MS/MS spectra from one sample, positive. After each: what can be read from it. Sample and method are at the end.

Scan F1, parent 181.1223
79.0549[3]
81.0705[3]
93.0704[7] C7H9+ loss of C4H8O2
95.0497[6] C6H7O+ loss of C5H10O
95.0862[4]
107.0860[8] C8H11+ loss of C3H6O2
121.1016[24] C9H13+ loss of C2H4O2
123.0808[100] C8H11O+ loss of C3H6O
125.0600[6] C7H9O2+ loss of C4H8
135.0807[9] C9H11O+ loss of C2H6O
135.1171[8] C10H15+ loss of CH2O2
139.0751[3]
139.1120[3]
145.1014[3]
153.0550[3]
163.0755[3]
163.1120[9] C11H15O+ loss of H2O
181.1217[13] precursor
Interpretation: The ion is C11H17O2+. It comes off at 744 s.

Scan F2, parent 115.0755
55.0187[2]
55.0552[18] C4H7+ loss of C2H4O2
57.0344[10]
59.0501[8] C3H7O+ loss of C3H4O
69.0343[4] C4H5O+ loss of C2H6O
69.0707[100] C5H9+ loss of CH2O2
70.0659[7]
70.0740[2]
71.0501[2] C4H7O+ loss of C2H4O
73.0292[2]
73.0656[18] C4H9O+ loss of C2H2O
75.0267[3]
79.0550[4] C6H7+ loss of 2 H2O
87.0448[4] C4H7O2+ loss of C2H4
93.0372[3]
97.0290[5]
97.0653[48] C6H9O+ loss of H2O
115.0757[18] precursor
Interpretation: Level 3: related to the [M+H]+ ion of Mevalolactone, CC1(O)CCOC(=O)C1, with -O (-15.9949 Da). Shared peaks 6, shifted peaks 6. That gives C6H10O2 ([M+H]+). Reads as one oxygen fewer (a deoxy form). The formula is firmer than the structure. It comes off at 744 s.

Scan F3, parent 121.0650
53.0396[4] C4H5+ loss of C4H4O
67.0552[2]
77.0393[6] C6H5+ loss of C2H4O
79.0550[25] C6H7+ loss of C2H2O
84.9605[14]
91.0549[30] C7H7+ loss of CH2O
92.0582[2]
93.0705[100] C7H9+ loss of CO
94.0656[14]
95.0497[22] C6H7O+ loss of C2H2
103.0547[18] C8H7+ loss of H2O
104.0582[7]
105.0452[11]
105.0704[27]
119.0862[2]
121.0654[91] precursor
Interpretation: The ion is C8H9O+. Class: Benzene and substituted derivatives. It comes off at 745 s.

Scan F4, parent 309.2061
81.0706[75] C6H9+
93.0705[61] C7H9+
95.0862[76] C7H11+
105.0704[45] C8H9+
107.0860[76] C8H11+
109.1017[42] C8H13+
119.0859[54] C9H11+
121.1016[62] C9H13+
123.0809[76] C8H11O+
131.0858[44] C10H11+
133.1015[68] C10H13+
145.1016[51] C11H13+
147.1171[69] C11H15+
149.0964[41] C10H13O+
181.0499[100]
273.1857[84] C18H25O2+ loss of 2 H2O
291.1964[58] C18H27O3+ loss of H2O
309.2050[52] precursor
Interpretation: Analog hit: FA 18:2;O3 | [M+H-H2O]+ | delta -2.0157 | -H2. (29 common, 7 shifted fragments) Ion formula C18H29O4+. Treat the relationship as a lead only. It comes off at 745 s.

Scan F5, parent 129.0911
55.0189[6] C3H3O+ loss of C4H10O
55.0552[58] C4H7+ loss of C3H6O2
57.0343[4]
59.0500[10] C3H7O+ loss of C4H6O
67.0550[5] C5H7+ loss of C2H6O2
69.0707[74] C5H9+ loss of C2H4O2
71.0500[20] C4H7O+ loss of C3H6O
73.0655[8] C4H9O+ loss of C3H4O
83.0499[17] C5H7O+ loss of C2H6O
83.0862[100] C6H11+ loss of CH2O2
84.0452[8]
87.0811[4]
93.0706[5] C7H9+ loss of 2 H2O
101.0602[7] C5H9O2+ loss of C2H4
111.0445[17]
111.0809[27] C7H11O+ loss of H2O
111.1172[3]
129.0914[17] precursor
Interpretation: Ion C7H13O2+, likely [M+H]+ of C7H12O2; structure open. It comes off at 746 s.

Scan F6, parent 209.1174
93.0706[30] C7H9+
107.0860[49] C8H11+
109.0653[39] C7H9O+
109.1019[28] C8H13+
121.1017[44] C9H13+ loss of C3H4O3
123.0808[43] C8H11O+ loss of C4H6O2
131.0859[32] C10H11+ loss of C2H6O3
135.0807[30] C9H11O+ loss of C3H6O2
145.1014[29] C11H13+ loss of CH2O2 + H2O
149.0601[39] C9H9O2+ loss of C3H8O
149.0965[75] C10H13O+ loss of C2H4O2
149.1329[45]
163.1120[62] C11H15O+ loss of CH2O2
165.1277[92] C11H17O+ loss of CO2
181.0863[27] C10H13O3+ loss of C2H4
191.1070[56] C12H15O2+ loss of H2O
191.1434[56]
209.1172[100] precursor
Interpretation: The ion is C12H17O3+. It comes off at 746 s.

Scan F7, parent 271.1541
81.0706[47] C6H9+
93.0705[52] C7H9+
95.0861[68] C7H11+
97.0653[66] C6H9O+
109.1017[56] C8H13+
113.0601[52] C6H9O2+
121.1016[50] C9H13+
123.0807[65] C8H11O+
139.0755[48] C8H11O2+
147.1171[58] C11H15+
179.1070[83] C11H15O2+ loss of C3H8O3
189.1278[50] C13H17O+ loss of CH6O4
193.1591[88] C13H21O+ loss of CH2O4
205.1227[69] C13H17O2+ loss of CH6O3
207.1382[87] C13H19O2+ loss of CH2O2 + H2O
211.0759[52]
217.1228[94] C14H17O2+ loss of 3 H2O
235.1331[100] C14H19O3+ loss of 2 H2O
Interpretation: The ion is C14H23O5+. It comes off at 747 s.

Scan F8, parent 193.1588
67.0550[3]
69.0707[4]
81.0705[5] C6H9+
93.0704[3]
95.0860[20] C7H11+ loss of C6H10O
105.0703[7] C8H9+ loss of C5H12O
107.0860[4] C8H11+ loss of C5H10O
109.1016[27] C8H13+ loss of C5H8O
119.0858[32] C9H11+ loss of C4H10O
121.1014[3]
133.1013[42] C10H13+ loss of C3H8O
135.1170[12] C10H15+ loss of C3H6O
137.0962[12] C9H13O+ loss of C4H8
147.1170[12] C11H15+ loss of C2H6O
149.1326[3]
151.1483[6] C11H19+ loss of C2H2O
175.1482[100] C13H19+ loss of H2O
193.1590[22] precursor
Interpretation: The ion is C13H21O+. It comes off at 748 s.

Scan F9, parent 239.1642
93.0705[9] C7H9+
95.0861[9] C7H11+
105.0704[10] C8H9+
107.0860[11] C8H11+
109.1017[11] C8H13+
111.0445[100] C6H7O2+
111.0810[26] C7H11O+
113.0601[11] C6H9O2+
119.0859[16] C9H11+
121.1016[17] C9H13+
123.0808[40] C8H11O+
133.1015[12] C10H13+
147.1171[10] C11H15+ loss of C3H8O3
161.1328[12] C12H17+ loss of C2H6O3
175.1485[9] C13H19+ loss of CH2O2 + H2O
193.1225[10] C12H17O2+ loss of C2H6O
203.1436[10] C14H19O+ loss of 2 H2O
221.0814[12]
Interpretation: The ion is C14H23O3+. It comes off at 748 s.

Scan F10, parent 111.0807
55.0188[7] C3H3O+ loss of C4H8
55.0552[28] C4H7+ loss of C3H4O
57.0344[3] C3H5O+ loss of C4H6
67.0551[8] C5H7+ loss of C2H4O
69.0344[5] C4H5O+ loss of C3H6
69.0707[16] C5H9+ loss of C2H2O
71.0501[3] C4H7O+ loss of C3H4
79.0186[3]
81.0706[4] C6H9+ loss of CH2O
83.0499[17] C5H7O+ loss of C2H4
83.0862[10] C6H11+ loss of CO
88.0048[6]
91.0549[13]
93.0705[33] C7H9+ loss of H2O
95.0499[6] C6H7O+ loss of CH4
97.0100[2]
105.0454[3]
111.0809[100] precursor
Interpretation: The ion is C7H11O+. It comes off at 748 s.

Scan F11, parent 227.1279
71.0499[34] C4H7O+
81.0706[60] C6H9+
85.0655[48] C5H9O+
93.0704[42] C7H9+
95.0862[69] C7H11+
107.0860[51] C8H11+
109.1017[68] C8H13+
121.1015[100] C9H13+
123.0807[81] C8H11O+
123.1172[89] C9H15+
135.1171[83] C10H15+ loss of C2H4O4
149.0965[44] C10H13O+ loss of C2H6O3
149.1328[36] C11H17+ loss of CH2O4
163.1121[73] C11H15O+ loss of CH2O2 + H2O
181.1226[70] C11H17O2+ loss of CH2O2
191.1071[85] C12H15O2+ loss of 2 H2O
209.1176[58] C12H17O3+ loss of H2O
209.1538[37]
Interpretation: Ion C12H19O4+, likely [M+H]+ of C12H18O4; structure open. It comes off at 748 s.

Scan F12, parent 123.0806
55.0552[2] C4H7+ loss of C4H4O
57.0707[1] C4H9+ loss of C4H2O
65.0394[1]
67.0551[11] C5H7+ loss of C3H4O
79.0185[2] C5H3O+ loss of C3H8
79.0550[15] C6H7+ loss of C2H4O
81.0706[32] C6H9+ loss of C2H2O
93.0708[1] C7H9+ loss of CH2O
95.0497[10] C6H7O+ loss of C2H4
95.0862[11] C7H11+ loss of CO
96.0454[1]
105.0340[2]
105.0452[1]
105.0706[1]
108.0574[1]
123.0808[100] precursor
Interpretation: The ion is C8H11O+. It comes off at 749 s.

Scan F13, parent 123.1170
55.0552[5] C4H7+ loss of C5H8
57.0706[3]
67.0550[34] C5H7+ loss of C4H8
79.0187[4]
79.0549[40] C6H7+ loss of C3H8
81.0706[100] C6H9+ loss of C3H6
82.0737[2]
93.0701[4] C7H9+ loss of C2H6
95.0497[29]
95.0861[31] C7H11+ loss of C2H4
105.0340[6]
105.0451[2]
105.0702[4]
108.0573[3]
123.1170[47] precursor
Interpretation: The ion is C9H15+. It comes off at 749 s.

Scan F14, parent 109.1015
53.0394[4] C4H5+ loss of C4H8
55.0552[5] C4H7+ loss of C4H6
65.0394[3]
67.0551[100] C5H7+ loss of C3H6
69.0706[4] C5H9+ loss of C3H4
77.9993[4]
79.0550[16] C6H7+ loss of C2H6
81.0342[42]
81.0706[48] C6H9+ loss of C2H4
82.0739[4]
87.0045[9]
89.0024[3]
107.0859[3]
109.1017[91] precursor
Interpretation: The ion is C8H13+. It comes off at 749 s.

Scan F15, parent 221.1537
81.0705[34] C6H9+
93.0705[32] C7H9+
105.0704[48] C8H9+
107.0861[49] C8H11+
109.1016[34] C8H13+
111.0808[40] C7H11O+
119.0859[69] C9H11+
121.1016[38] C9H13+
133.1015[56] C10H13+ loss of C4H8O2
137.0964[45] C9H13O+ loss of C5H8O
147.1170[35] C11H15+ loss of C3H6O2
161.0966[39] C11H13O+ loss of C3H8O
161.1328[100] C12H17+ loss of C2H4O2
163.1120[52] C11H15O+ loss of C3H6O
175.1484[55] C13H19+ loss of CH2O2
193.1591[53] C13H21O+ loss of CO
203.1436[57] C14H19O+ loss of H2O
221.1537[75] precursor
Interpretation: The ion is C14H21O2+. It comes off at 750 s.

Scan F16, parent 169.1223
67.0551[23] C5H7+
69.0707[16] C5H9+
81.0706[89] C6H9+ loss of C4H8O2
93.0705[43] C7H9+ loss of C3H8O2
95.0861[25] C7H11+ loss of C3H6O2
105.0704[16] C8H9+ loss of C2H8O2
107.0861[65] C8H11+ loss of C2H6O2
109.0653[100] C7H9O+ loss of C3H8O
109.1017[51] C8H13+ loss of C2H4O2
111.0445[34] C6H7O2+ loss of C4H10
111.0810[15] C7H11O+ loss of C3H6O
123.0808[51] C8H11O+ loss of C2H6O
123.1172[70] C9H15+ loss of CH2O2
125.0600[20] C7H9O2+ loss of C3H8
133.1015[37] C10H13+ loss of 2 H2O
151.0393[27]
151.1121[29] C10H15O+ loss of H2O
169.1226[22] precursor
Interpretation: The ion is C10H17O2+. It comes off at 750 s.

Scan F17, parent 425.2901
81.0706[8] C6H9+
95.0862[10] C7H11+
101.0602[8] C5H9O2+
133.1014[9] C10H13+
139.0756[10] C8H11O2+
145.1014[10] C11H13+
157.1015[9] C12H13+
159.1171[13] C12H15+
211.1488[12] C16H19+
225.1641[12] C17H21+
227.1797[88] C17H23+
239.1797[9]
245.1904[10] C17H25O+
317.2269[9]
335.2379[23] C24H31O+ loss of H10O5
353.2480[100] C24H33O2+ loss of H8O4
371.2587[92] C24H35O3+ loss of 3 H2O
389.2721[10] C24H37O4+ loss of 2 H2O
Interpretation: Ion C24H41O6+, likely [M+H]+ of C24H40O6; structure open. Class: Steroids and steroid derivatives. It comes off at 750 s.
Ranked candidates for C24H40O6 [M+H]+: 17% CC(CCC(=O)O)C1CCC2C3C(O)C(O)C4CC(O)CCC4(C)C3CC(O)C12C; 12% CC(CCC(=O)O)C1(O)CCC2C3C(O)CC4CC(O)CCC4(C)C3CC(O)C21C; 8% CC(CCC(=O)O)C1C(O)CC2C3C(O)CC4CC(O)CCC4(C)C3CC(O)C21C; 8% 1beta-Hydroxycholic acid, CC(CCC(=O)O)C1CCC2C3C(O)CC4CC(O)CC(O)C4(C)C3CC(O)C12C; 55% none of these

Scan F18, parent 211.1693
69.0707[18] C5H9+
81.0705[19] C6H9+
95.0861[39] C7H11+
107.0860[26] C8H11+
109.0651[14] C7H9O+
109.1016[100] C8H13+
119.0858[33]
121.1015[18] C9H13+ loss of C4H10O2
123.0807[18] C8H11O+ loss of C5H12O
123.1171[14] C9H15+ loss of C4H8O2
133.1014[44] C10H13+ loss of C3H10O2
135.1170[91] C10H15+ loss of C3H8O2
137.0962[25] C9H13O+ loss of C4H10O
147.1170[15] C11H15+ loss of C2H8O2
151.1120[29] C10H15O+ loss of C3H8O
151.1483[20] C11H19+ loss of C2H4O2
175.1484[37] C13H19+ loss of 2 H2O
193.1591[24] C13H21O+ loss of H2O
Interpretation: Ion C13H23O2+, likely [M+H]+ of C13H22O2; structure open. It comes off at 750 s.

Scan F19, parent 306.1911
59.0501[7] C3H7O+
67.0551[15] C5H7+
69.0708[14] C5H9+
71.0500[7] C4H7O+
79.0549[8] C6H7+
81.0706[12] C6H9+
93.0705[9] C7H9+
95.0497[8] C6H7O+
95.0862[13] C7H11+
97.0654[27] C6H9O+
99.0447[8] C5H7O2+
101.0603[14] C5H9O2+
109.1017[9] C8H13+
111.0809[14] C7H11O+
113.0602[100] C6H9O2+
113.0969[7] C7H13O+
121.1015[10] C9H13+
135.1167[7] C10H15+
Interpretation: Ion C14H28NO6+, likely [M+NH4]+ of C14H24O6; structure open. It comes off at 751 s.

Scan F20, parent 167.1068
69.0707[19] C5H9+ loss of C5H6O2
79.0549[21] C6H7+ loss of C4H8O2
81.0706[22] C6H9+ loss of C4H6O2
83.0498[13] C5H7O+ loss of C5H8O
93.0705[40] C7H9+ loss of C3H6O2
95.0862[14] C7H11+ loss of C3H4O2
107.0497[13] C7H7O+ loss of C3H8O
107.0860[78] C8H11+ loss of C2H4O2
109.0652[24] C7H9O+ loss of C3H6O
111.0445[19] C6H7O2+ loss of C4H8
121.0652[61] C8H9O+ loss of C2H6O
121.1015[58] C9H13+ loss of CH2O2
123.1173[28] C9H15+ loss of CO2
139.1119[23] C9H15O+ loss of CO
149.0451[14]
149.0963[55] C10H13O+ loss of H2O
149.1325[19]
167.1069[100] precursor
Interpretation: The ion is C10H15O2+. It comes off at 751 s.

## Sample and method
Source given for the study: C57BL/6
Instrument: Q-Exactive
Preparation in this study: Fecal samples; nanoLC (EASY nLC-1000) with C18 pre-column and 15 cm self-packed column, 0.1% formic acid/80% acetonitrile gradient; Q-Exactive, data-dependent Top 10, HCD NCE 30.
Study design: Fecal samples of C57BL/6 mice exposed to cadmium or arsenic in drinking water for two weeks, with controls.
This injection: method: nanoLC Q-Exactive positive DDA
Project: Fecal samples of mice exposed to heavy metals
